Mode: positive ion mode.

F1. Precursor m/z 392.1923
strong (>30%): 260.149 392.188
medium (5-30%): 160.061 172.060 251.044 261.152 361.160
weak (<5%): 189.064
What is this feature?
C18H26N5O5+; most likely C18H25N5O5 as [M+H]+. No structure assigned. Class: Purine nucleosides. Elutes at 2.8 min.
Ranked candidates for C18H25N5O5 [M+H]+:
  CCCCCC(O)c1cnc2c3ncn(C4OC(CO)C(O)C4O)c3ncn12 (in silico): 0.19
  CCCCCC(O)C#Cc1nc(N)c2ncn(C3OC(CO)C(O)C3O)c2n1: 0.12
  none of these: 0.69
Peak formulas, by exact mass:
  189.064 C10H9N2O2+
  260.149 C13H18N5O+ (C5H8O4 lost)
  392.188 C18H26N5O5+ (precursor)

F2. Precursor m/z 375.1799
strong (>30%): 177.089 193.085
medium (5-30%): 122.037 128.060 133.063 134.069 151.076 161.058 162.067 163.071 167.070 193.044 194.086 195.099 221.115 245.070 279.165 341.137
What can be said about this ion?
Ion formula C21H27O6+; adduct and structure open. Elutes at 3.0 min.
Peak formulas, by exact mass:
  133.063 C9H9O+
  151.076 C9H11O2+
  161.058 C10H9O2+
  167.070 C9H11O3+
  177.089 C11H13O2+ (C10H14O4 lost)
  193.085 C11H13O3+ (C10H14O3 lost)
  195.099 C11H15O3+ (C10H12O3 lost)
  221.115 C13H17O3+ (C8H10O3 lost)
  341.137 C20H21O5+ (CH6O lost)

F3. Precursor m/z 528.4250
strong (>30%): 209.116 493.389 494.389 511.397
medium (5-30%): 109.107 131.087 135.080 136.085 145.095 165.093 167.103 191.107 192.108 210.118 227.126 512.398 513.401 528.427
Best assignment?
Ion formula C30H58NO6+; adduct and structure open. Another ion of the same compound would help confirm this. Elutes at 8.6 min.
Peak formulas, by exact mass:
  131.087 C10H11+
  135.080 C9H11O+
  191.107 C12H15O2+
  209.116 C12H17O3+
  227.126 C12H19O4+
  493.389 C30H53O5+ (H2O + NH3 lost)
  511.397 C30H55O6+ (NH3 lost)
  528.427 C30H58NO6+ (precursor)

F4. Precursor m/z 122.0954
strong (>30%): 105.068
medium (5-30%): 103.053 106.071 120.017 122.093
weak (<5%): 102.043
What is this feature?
Ion formula C8H12N+; adduct and structure open. Elutes at 0.8 min.
Peak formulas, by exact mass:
  105.068 C8H9+ (NH3 lost)

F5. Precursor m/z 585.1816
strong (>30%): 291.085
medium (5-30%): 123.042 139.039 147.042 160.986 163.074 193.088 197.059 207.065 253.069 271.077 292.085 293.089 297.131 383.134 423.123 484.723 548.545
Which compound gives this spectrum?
Ion formula C26H33O15+; adduct and structure open. Elutes at 2.0 min.
Peak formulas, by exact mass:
  123.042 C7H7O2+
  139.039 C7H7O3+
  147.042 C9H7O2+
  163.074 C10H11O2+
  197.059 C13H9O2+
  207.065 C11H11O4+
  253.069 C12H13O6+
  271.077 C12H15O7+
  291.085 C15H15O6+
  297.131 C15H21O6+
  383.134 C18H23O9+
  423.123 C20H23O10+ (C6H10O5 lost)

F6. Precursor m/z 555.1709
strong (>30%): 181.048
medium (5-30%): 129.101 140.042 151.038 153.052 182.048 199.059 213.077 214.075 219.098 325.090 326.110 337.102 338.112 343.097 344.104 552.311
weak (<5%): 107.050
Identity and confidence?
Ion formula C25H31O14+; adduct and structure open. Elutes at 2.7 min.
Peak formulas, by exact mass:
  107.050 C7H7O+
  151.038 C8H7O3+
  181.048 C9H9O4+
  199.059 C9H11O5+
  213.077 C10H13O5+
  219.098 C13H15O3+
  325.090 C15H17O8+

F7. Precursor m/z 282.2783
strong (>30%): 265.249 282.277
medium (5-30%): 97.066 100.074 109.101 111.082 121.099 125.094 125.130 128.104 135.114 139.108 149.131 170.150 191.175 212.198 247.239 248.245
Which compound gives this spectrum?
Ion formula C18H36NO+; adduct and structure open. Elutes at 7.2 min.
Peak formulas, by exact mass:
  97.066 C6H9O+ (C12H27N lost)
  100.074 C5H10NO+ (C13H26 lost)
  109.101 C8H13+ (C10H23NO lost)
  111.082 C7H11O+ (C11H25N lost)
  121.099 C9H13+ (C9H23NO lost)
  125.094 C8H13O+ (C10H23N lost)
  149.131 C11H17+ (C7H19NO lost)
  212.198 C13H26NO+ (C5H10 lost)
  247.239 C18H31+ (H2O + NH3 lost)
  265.249 C18H33O+ (NH3 lost)
  282.277 C18H36NO+ (precursor)

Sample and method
Organism: Homo sapiens
MS platform: maXis
Study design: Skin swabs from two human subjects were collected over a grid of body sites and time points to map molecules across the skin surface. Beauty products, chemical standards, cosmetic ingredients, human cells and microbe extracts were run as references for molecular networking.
This injection: material: skin swab
Data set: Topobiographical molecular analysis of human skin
